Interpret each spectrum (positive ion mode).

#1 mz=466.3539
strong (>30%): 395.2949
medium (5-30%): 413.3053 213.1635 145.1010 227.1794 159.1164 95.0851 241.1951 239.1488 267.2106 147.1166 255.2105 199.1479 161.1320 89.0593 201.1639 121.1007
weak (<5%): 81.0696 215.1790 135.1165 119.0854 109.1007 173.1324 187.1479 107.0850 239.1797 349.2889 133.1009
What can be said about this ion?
Composition C27H48NO5+; not identified further. Class: Steroids and steroid derivatives. Retention time: 9.7 min.
Peaks: 81.0696 C6H9+; 95.0851 C7H11+; 107.0850 C8H11+; 109.1007 C8H13+; 119.0854 C9H11+; 121.1007 C9H13+; 135.1165 C10H15+; 145.1010 C11H13+; 147.1166 C11H15+; 159.1164 C12H15+; 161.1320 C12H17+; 173.1324 C13H17+; 187.1479 C14H19+; 199.1479 C15H19+; 201.1639 C15H21+; 213.1635 C16H21+; 215.1790 C16H23+; 227.1794 C17H23+; 239.1797 C18H23+; 241.1951 C18H25+; 255.2105 C19H27+; 349.2889 C26H37+; 395.2949 C27H39O2+; 413.3053 C27H41O3+

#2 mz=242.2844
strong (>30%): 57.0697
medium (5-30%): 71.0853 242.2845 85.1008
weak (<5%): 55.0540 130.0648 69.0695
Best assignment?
Composition C16H36N+; not identified further. Class: Organonitrogen compounds. Retention time: 9.7 min.
Peaks: 57.0697 C4H9+; 71.0853 C5H11+; 85.1008 C6H13+; 242.2845 C16H36N+ (precursor)

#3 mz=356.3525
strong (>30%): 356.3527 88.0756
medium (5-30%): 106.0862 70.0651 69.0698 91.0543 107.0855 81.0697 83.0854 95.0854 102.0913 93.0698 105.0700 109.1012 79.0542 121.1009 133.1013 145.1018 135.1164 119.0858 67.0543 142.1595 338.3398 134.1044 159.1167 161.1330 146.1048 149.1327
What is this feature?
Best ion formula, uncertain: C22H46NO2+. Retention time: 9.7 min.
Peaks: 67.0543 C5H7+; 69.0698 C5H9+; 79.0542 C6H7+; 81.0697 C6H9+; 83.0854 C6H11+; 91.0543 C7H7+; 93.0698 C7H9+; 95.0854 C7H11+; 105.0700 C8H9+; 107.0855 C8H11+; 109.1012 C8H13+; 119.0858 C9H11+; 121.1009 C9H13+; 133.1013 C10H13+; 135.1164 C10H15+; 149.1327 C11H17+; 161.1330 C12H17+; 356.3527 C22H46NO2+ (precursor)

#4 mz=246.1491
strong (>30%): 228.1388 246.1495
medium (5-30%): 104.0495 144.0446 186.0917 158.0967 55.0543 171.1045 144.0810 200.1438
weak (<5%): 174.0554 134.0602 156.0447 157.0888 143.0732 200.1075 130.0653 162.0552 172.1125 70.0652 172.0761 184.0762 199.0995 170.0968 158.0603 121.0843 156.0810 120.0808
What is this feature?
Ion C15H20NO2+, likely [M+H]+ of C15H19NO2; structure open. Class: Indoles and derivatives. Retention time: 9.8 min.
Peaks: 55.0543 C4H7+; 104.0495 C7H6N+; 134.0602 C8H8NO+; 144.0446 C9H6NO+; 144.0810 C10H10N+; 158.0967 C11H12N+; 174.0554 C10H8NO2+; 186.0917 C12H12NO+; 200.1438 C14H18N+; 228.1388 C15H18NO+; 246.1495 C15H20NO2+ (precursor)

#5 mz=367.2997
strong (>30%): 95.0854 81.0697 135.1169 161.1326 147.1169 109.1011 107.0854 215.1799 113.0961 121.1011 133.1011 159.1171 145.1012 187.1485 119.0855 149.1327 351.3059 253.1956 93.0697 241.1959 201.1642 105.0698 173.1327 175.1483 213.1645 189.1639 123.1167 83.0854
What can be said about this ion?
Composition C26H39O+; not identified further. Class: Steroids and steroid derivatives. Retention time: 9.8 min.
Peaks: 81.0697 C6H9+; 83.0854 C6H11+; 93.0697 C7H9+; 95.0854 C7H11+; 105.0698 C8H9+; 107.0854 C8H11+; 109.1011 C8H13+; 113.0961 C7H13O+; 119.0855 C9H11+; 121.1011 C9H13+; 123.1167 C9H15+; 133.1011 C10H13+; 135.1169 C10H15+; 145.1012 C11H13+; 147.1169 C11H15+; 149.1327 C11H17+; 159.1171 C12H15+; 161.1326 C12H17+; 173.1327 C13H17+; 175.1483 C13H19+; 187.1485 C14H19+; 189.1639 C14H21+; 201.1642 C15H21+; 213.1645 C16H21+; 215.1799 C16H23+; 241.1959 C18H25+; 253.1956 C19H25+

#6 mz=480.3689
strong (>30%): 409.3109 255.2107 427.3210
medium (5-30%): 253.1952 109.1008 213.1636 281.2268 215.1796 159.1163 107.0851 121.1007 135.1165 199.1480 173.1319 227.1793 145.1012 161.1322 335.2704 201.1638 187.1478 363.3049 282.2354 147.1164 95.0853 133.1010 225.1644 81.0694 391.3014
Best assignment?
Level 3: related to the [M+NH4]+ ion of trihydroxycholestanoic acid, CC(CCCC(C)C1CCC2C3C(O)CC4CC(O)CCC4(C)C3CC(O)C12C)C(=O)O, with +C (+12.0000 Da). 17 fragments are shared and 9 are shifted. That gives C28H46O5 ([M+NH4]+). The formula is firmer than the structure. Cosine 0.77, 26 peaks. Retention time: 9.7 min.
Peaks: 81.0694 C6H9+; 95.0853 C7H11+; 107.0851 C8H11+; 109.1008 C8H13+; 121.1007 C9H13+; 133.1010 C10H13+; 135.1165 C10H15+; 145.1012 C11H13+; 147.1164 C11H15+; 159.1163 C12H15+; 161.1322 C12H17+; 173.1319 C13H17+; 187.1478 C14H19+; 199.1480 C15H19+; 201.1638 C15H21+; 213.1636 C16H21+; 215.1796 C16H23+; 225.1644 C17H21+; 227.1793 C17H23+; 253.1952 C19H25+; 255.2107 C19H27+; 391.3014 C28H39O+; 409.3109 C28H41O2+; 427.3210 C28H43O3+

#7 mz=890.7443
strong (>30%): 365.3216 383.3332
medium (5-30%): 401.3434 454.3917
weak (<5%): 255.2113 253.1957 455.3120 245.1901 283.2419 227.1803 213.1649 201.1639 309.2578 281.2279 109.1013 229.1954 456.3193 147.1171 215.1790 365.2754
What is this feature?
Composition C54H100NO8+; not identified further. Another ion of the same compound would help confirm this. Retention time: 9.8 min.
Peaks: 365.3216 C27H41+

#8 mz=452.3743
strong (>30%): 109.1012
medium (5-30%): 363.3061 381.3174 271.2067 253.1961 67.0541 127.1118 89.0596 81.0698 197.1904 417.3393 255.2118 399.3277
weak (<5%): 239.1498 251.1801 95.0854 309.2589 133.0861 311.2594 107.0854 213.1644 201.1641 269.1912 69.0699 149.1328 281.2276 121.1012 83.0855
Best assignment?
Ion C27H50NO4+, likely [M+NH4]+ of C27H46O4; structure open. Class: Steroids and steroid derivatives. Retention time: 9.7 min.
Peaks: 67.0541 C5H7+; 81.0698 C6H9+; 109.1012 C8H13+; 127.1118 C8H15O+; 197.1904 C13H25O+; 363.3061 C27H39+

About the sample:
Species: Burkholderia
Mass spectrometer: Orbitrap ID-X
Preparation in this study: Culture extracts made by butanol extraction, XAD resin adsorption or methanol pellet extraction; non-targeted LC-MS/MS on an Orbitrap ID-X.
Sample metadata: method: Orbitrap ID-X LC-MS/MS; medium: 2S4G; extract: butanol
Study: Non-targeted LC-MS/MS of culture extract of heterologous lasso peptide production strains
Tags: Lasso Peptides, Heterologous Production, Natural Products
